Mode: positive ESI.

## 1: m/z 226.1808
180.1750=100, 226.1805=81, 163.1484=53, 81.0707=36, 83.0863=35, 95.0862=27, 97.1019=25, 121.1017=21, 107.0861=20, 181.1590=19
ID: Ion formula C13H24NO2+; adduct and structure open. CE 30.
Fragment ions: m/z 81.0707 C6H9+ | m/z 83.0863 C6H11+ | m/z 95.0862 C7H11+ | m/z 97.1019 C7H13+ | m/z 107.0861 C8H11+ | m/z 121.1017 C9H13+ | m/z 163.1484 C12H19+ (CH5NO2 lost) | m/z 180.1750 C12H22N+ (CH2O2 lost) | m/z 181.1590 C12H21O+ (CH3NO lost) | m/z 226.1805 precursor

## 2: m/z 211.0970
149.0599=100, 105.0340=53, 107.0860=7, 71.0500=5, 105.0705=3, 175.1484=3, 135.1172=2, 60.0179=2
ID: Ion C11H15O4+, likely [M+H]+ of C11H14O4; structure open. CE 30.
Ranked candidates for C11H14O4 [M+H]+: 2-(2-Hydroxyethoxy)ethyl benzoate, O=C(OCCOCCO)c1ccccc1: 37% | none of these: 63%
Fragment ions: m/z 71.0500 C4H7O+ | m/z 105.0340 C7H5O+ | m/z 107.0860 C8H11+ | m/z 149.0599 C9H9O2+ (C2H6O2 lost)

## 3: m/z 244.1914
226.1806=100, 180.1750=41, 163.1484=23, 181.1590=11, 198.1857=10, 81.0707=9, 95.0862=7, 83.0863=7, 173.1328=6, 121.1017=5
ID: Ion C13H26NO3+, likely [M+H]+ of C13H25NO3; structure open. Class: Fatty Acyls. CE 30.
Ranked candidates for C13H25NO3 [M+H]+: 13-amino-13-oxotridecanoic acid, NC(=O)CCCCCCCCCCCC(=O)O (in silico): 21% | none of these: 79%
Fragment ions: m/z 81.0707 C6H9+ | m/z 83.0863 C6H11+ | m/z 95.0862 C7H11+ | m/z 121.1017 C9H13+ | m/z 163.1484 C12H19+ (CH7NO3 lost) | m/z 173.1328 C13H17+ (H9NO3 lost) | m/z 180.1750 C12H22N+ (CH2O2 + H2O lost) | m/z 181.1590 C12H21O+ (CH5NO2 lost) | m/z 198.1857 C12H24NO+ (CH2O2 lost) | m/z 226.1806 C13H24NO2+ (H2O lost)

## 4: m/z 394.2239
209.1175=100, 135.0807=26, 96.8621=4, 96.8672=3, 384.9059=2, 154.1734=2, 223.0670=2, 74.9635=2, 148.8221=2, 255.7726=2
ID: C21H28O6, seen as [M+NH4]+; assigned to Bisphenol A bis(2,3-dihydroxypropyl) ether, CC(C)(c1ccc(OCC(O)CO)cc1)c1ccc(OCC(O)CO)cc1. Class: Benzene and substituted derivatives. CE 30.
Ranked candidates for C21H28O6 [M+NH4]+: Bisphenol A bis(2,3-dihydroxypropyl) ether, CC(C)(c1ccc(OCC(O)CO)cc1)c1ccc(OCC(O)CO)cc1: 95% | none of these: 5%
Fragment ions: m/z 135.0807 C9H11O+ | m/z 209.1175 C12H17O3+ from *C(C)(C)c1ccc(OCC(O)CO)cc1

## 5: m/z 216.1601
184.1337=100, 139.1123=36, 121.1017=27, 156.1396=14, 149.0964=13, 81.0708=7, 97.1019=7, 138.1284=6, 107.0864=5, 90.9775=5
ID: Ion C11H22NO3+, likely [M+H]+ of C11H21NO3; structure open. Class: Fatty Acyls. CE 30.
Fragment ions: m/z 81.0708 C6H9+ | m/z 97.1019 C7H13+ | m/z 107.0864 C8H11+ | m/z 121.1017 C9H13+ (C2H9NO3 lost) | m/z 138.1284 C9H16N+ (C2H6O3 lost) | m/z 139.1123 C9H15O+ (C2H7NO2 lost) | m/z 149.0964 C10H13O+ (CH9NO2 lost) | m/z 156.1396 C9H18NO+ (C2H4O2 lost) | m/z 184.1337 C10H18NO2+ (CH4O lost)

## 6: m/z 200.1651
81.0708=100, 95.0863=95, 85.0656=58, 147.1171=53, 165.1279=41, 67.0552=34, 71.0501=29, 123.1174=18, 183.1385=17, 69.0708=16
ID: Ion formula C11H22NO2+; adduct and structure open. CE 30.
Fragment ions: m/z 67.0552 C5H7+ | m/z 69.0708 C5H9+ | m/z 71.0501 C4H7O+ | m/z 81.0708 C6H9+ | m/z 85.0656 C5H9O+ | m/z 95.0863 C7H11+ | m/z 123.1174 C9H15+ (C2H7NO2 lost) | m/z 147.1171 C11H15+ (2 H2O + NH3 lost) | m/z 165.1279 C11H17O+ (H2O + NH3 lost) | m/z 183.1385 C11H19O2+ (NH3 lost)

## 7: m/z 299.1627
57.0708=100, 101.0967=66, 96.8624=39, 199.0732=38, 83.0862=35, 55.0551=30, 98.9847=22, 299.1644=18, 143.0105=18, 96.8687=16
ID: C12H27O6P, seen as [M+H]+; assigned to Bis(2-butoxyethyl) hydrogen phosphate, CCCCOCCOP(=O)(O)OCCOCCCC. Class: Organic phosphoric acids and derivatives. CE 30.
Ranked candidates for C12H27O6P [M+H]+: Bis(2-butoxyethyl) hydrogen phosphate, CCCCOCCOP(=O)(O)OCCOCCCC: 95% | none of these: 5%
Fragment ions: m/z 55.0551 C4H7+ | m/z 57.0708 C4H9+ from *CCCC | m/z 83.0862 C6H11+ | m/z 98.9847 H4O4P+ | m/z 101.0967 C6H13O+ from *CCOCCCC | m/z 143.0105 C2H8O5P+ | m/z 199.0732 C6H16O5P+ from *OP(=O)(O)OCCOCCCC | m/z 299.1644 precursor

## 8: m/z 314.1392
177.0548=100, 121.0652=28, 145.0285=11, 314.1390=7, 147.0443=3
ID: Ion formula C18H20NO4+; adduct and structure open. Class: Phenols. CE 30.
Fragment ions: m/z 121.0652 C8H9O+ | m/z 145.0285 C9H5O2+ | m/z 177.0548 C10H9O3+ | m/z 314.1390 precursor

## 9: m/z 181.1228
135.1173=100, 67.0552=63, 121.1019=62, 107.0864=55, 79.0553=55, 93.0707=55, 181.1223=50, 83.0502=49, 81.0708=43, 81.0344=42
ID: Ion formula C11H17O2+; adduct and structure open. CE 30.
Fragment ions: m/z 67.0552 C5H7+ | m/z 79.0553 C6H7+ | m/z 81.0344 C5H5O+ | m/z 81.0708 C6H9+ | m/z 83.0502 C5H7O+ (C6H10O lost) | m/z 93.0707 C7H9+ (C4H8O2 lost) | m/z 107.0864 C8H11+ (C3H6O2 lost) | m/z 121.1019 C9H13+ (C2H4O2 lost) | m/z 135.1173 C10H15+ (CH2O2 lost) | m/z 181.1223 precursor

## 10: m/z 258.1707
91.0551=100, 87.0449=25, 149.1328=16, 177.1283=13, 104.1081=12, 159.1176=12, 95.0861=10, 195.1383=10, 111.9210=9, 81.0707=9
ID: Ion formula C13H24NO4+; adduct and structure open. CE 30.
Fragment ions: m/z 81.0707 C6H9+ | m/z 87.0449 C4H7O2+ | m/z 91.0551 C7H7+ | m/z 95.0861 C7H11+ | m/z 104.1081 C5H14NO+ | m/z 149.1328 C11H17+ | m/z 159.1176 C12H15+ (CH9NO4 lost) | m/z 177.1283 C12H17O+ (CH7NO3 lost) | m/z 195.1383 C12H19O2+ (CH5NO2 lost)

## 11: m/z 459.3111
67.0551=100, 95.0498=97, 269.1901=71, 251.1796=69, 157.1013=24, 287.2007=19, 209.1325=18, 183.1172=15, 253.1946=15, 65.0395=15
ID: Ion C28H43O5+, likely [M+H]+ of C28H42O5; structure open. Class: Steroids and steroid derivatives. CE 30.
Ranked candidates for C28H42O5 [M+H]+: Sominone, CC1=C(CO)C(=O)OC(C(C)C2CCC3C4CC=C5CC(O)CC(O)C5(C)C4CCC23C)C1: 45% | none of these: 55%
Fragment ions: m/z 65.0395 C5H5+ | m/z 67.0551 C5H7+ | m/z 95.0498 C6H7O+ | m/z 157.1013 C12H13+ | m/z 183.1172 C14H15+

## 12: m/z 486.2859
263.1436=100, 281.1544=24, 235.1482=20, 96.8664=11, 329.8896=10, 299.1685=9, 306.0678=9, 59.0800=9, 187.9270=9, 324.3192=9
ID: Ion formula C28H40NO6+; adduct and structure open. CE 30.
Fragment ions: m/z 263.1436 C19H19O+ | m/z 281.1544 C19H21O2+

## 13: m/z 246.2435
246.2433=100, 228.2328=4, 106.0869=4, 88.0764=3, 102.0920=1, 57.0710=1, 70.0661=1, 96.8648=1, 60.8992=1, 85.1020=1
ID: Ion C14H32NO2+, likely [M+H]+ of C14H31NO2; structure open. CE 30.
Ranked candidates: 2-[decyl(2-hydroxyethyl)amino]ethanol, CCCCCCCCCCN(CCO)CCO as [M+H]+: 38% | Myristic acid, CCCCCCCCCCCCCC(=O)O as [M+NH4]+: 32% | none of these: 30%
Fragment ions: m/z 57.0710 C4H9+ | m/z 70.0661 C4H8N+ | m/z 85.1020 C6H13+ | m/z 88.0764 C4H10NO+ | m/z 102.0920 C5H12NO+ | m/z 106.0869 C4H12NO2+ | m/z 228.2328 C14H30NO+ (H2O lost) | m/z 246.2433 precursor

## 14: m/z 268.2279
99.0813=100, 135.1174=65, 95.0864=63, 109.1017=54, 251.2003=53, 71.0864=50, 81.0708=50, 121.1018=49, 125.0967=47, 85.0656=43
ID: Ion formula C16H30NO2+; adduct and structure open. CE 30.
Fragment ions: m/z 71.0864 C5H11+ | m/z 81.0708 C6H9+ | m/z 85.0656 C5H9O+ | m/z 95.0864 C7H11+ | m/z 99.0813 C6H11O+ | m/z 109.1017 C8H13+ | m/z 121.1018 C9H13+ | m/z 125.0967 C8H13O+ | m/z 135.1174 C10H15+

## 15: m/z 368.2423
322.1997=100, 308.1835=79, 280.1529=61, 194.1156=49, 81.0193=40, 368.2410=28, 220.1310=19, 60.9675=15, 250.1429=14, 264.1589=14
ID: Ion formula C18H35NNaO5+; adduct and structure open. This ion alone may not settle the call. CE 30.
Fragment ions: m/z 81.0193 CH5O4+ | m/z 194.1156 C9H17NNaO2+ | m/z 220.1310 C11H19NNaO2+ | m/z 250.1429 C12H21NNaO3+ | m/z 264.1589 C13H23NNaO3+ | m/z 280.1529 C13H23NNaO4+ (C5H12O lost) | m/z 322.1997 C16H29NNaO4+ (C2H6O lost) | m/z 368.2410 precursor

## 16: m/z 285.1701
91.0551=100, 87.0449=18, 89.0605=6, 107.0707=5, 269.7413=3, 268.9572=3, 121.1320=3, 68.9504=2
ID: Ion C15H25O5+, likely [M+H]+ of C15H24O5; structure open. CE 30.
Ranked candidates for C15H24O5 [M+H]+: 2-[2-[2-(2-phenylmethoxyethoxy)ethoxy]ethoxy]ethanol, OCCOCCOCCOCCOCc1ccccc1: 48% | none of these: 52%
Fragment ions: m/z 87.0449 C4H7O2+ | m/z 89.0605 C4H9O2+ | m/z 91.0551 C7H7+ | m/z 107.0707 C4H11O3+

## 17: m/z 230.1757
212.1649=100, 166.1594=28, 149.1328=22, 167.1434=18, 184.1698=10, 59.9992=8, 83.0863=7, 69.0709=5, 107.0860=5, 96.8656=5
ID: Ion C12H24NO3+, likely [M+H]+ of C12H23NO3; structure open. Class: Fatty Acyls. CE 30.
Ranked candidates for C12H23NO3 [M+H]+: 12-amino-12-oxododecanoic acid, NC(=O)CCCCCCCCCCC(=O)O (in silico): 21% | none of these: 79%
Fragment ions: m/z 69.0709 C5H9+ | m/z 83.0863 C6H11+ | m/z 107.0860 C8H11+ | m/z 149.1328 C11H17+ (CH7NO3 lost) | m/z 166.1594 C11H20N+ (CH2O2 + H2O lost) | m/z 167.1434 C11H19O+ (CH5NO2 lost) | m/z 184.1698 C11H22NO+ (CH2O2 lost) | m/z 212.1649 C12H22NO2+ (H2O lost)

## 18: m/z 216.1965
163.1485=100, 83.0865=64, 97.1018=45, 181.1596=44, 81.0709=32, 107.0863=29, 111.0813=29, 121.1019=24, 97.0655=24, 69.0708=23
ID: Ion C12H26NO2+, likely [M+H]+ of C12H25NO2; structure open. CE 30.
Ranked candidates for C12H25NO2 [M+H]+: 12-hydroxydodecanamide, NC(=O)CCCCCCCCCCCO: 16% | 12-Aminododecanoic acid, NCCCCCCCCCCCC(=O)O: 4% | none of these: 80%
Fragment ions: m/z 69.0708 C5H9+ | m/z 81.0709 C6H9+ | m/z 83.0865 C6H11+ | m/z 97.0655 C6H9O+ | m/z 97.1018 C7H13+ | m/z 107.0863 C8H11+ | m/z 111.0813 C7H11O+ | m/z 121.1019 C9H13+ (C3H13NO2 lost) | m/z 163.1485 C12H19+ (2 H2O + NH3 lost) | m/z 181.1596 C12H21O+ (H2O + NH3 lost)

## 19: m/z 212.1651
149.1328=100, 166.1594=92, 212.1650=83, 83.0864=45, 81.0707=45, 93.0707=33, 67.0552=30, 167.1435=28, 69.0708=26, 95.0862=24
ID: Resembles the [M+H-H2O]+ spectrum of Dodecanedioic acid (O=C(O)CCCCCCCCCCC(=O)O, m/z 213.1485); the precursor differs by +HN -O. That gives C12H22NO2+. The link is tentative. May be an in-source fragment of scan 17. CE 30.
Fragment ions: m/z 67.0552 C5H7+ | m/z 69.0708 C5H9+ | m/z 81.0707 C6H9+ | m/z 83.0864 C6H11+ | m/z 93.0707 C7H9+ | m/z 95.0862 C7H11+ | m/z 149.1328 C11H17+ (CH5NO2 lost) | m/z 166.1594 C11H20N+ (CH2O2 lost) | m/z 167.1435 C11H19O+ (CH3NO lost) | m/z 212.1650 precursor

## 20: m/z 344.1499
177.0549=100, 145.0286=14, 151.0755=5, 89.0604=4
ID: Ion formula C19H22NO5+; adduct and structure open. CE 30.
Fragment ions: m/z 145.0286 C9H5O2+ | m/z 151.0755 C9H11O2+ | m/z 177.0549 C10H9O3+
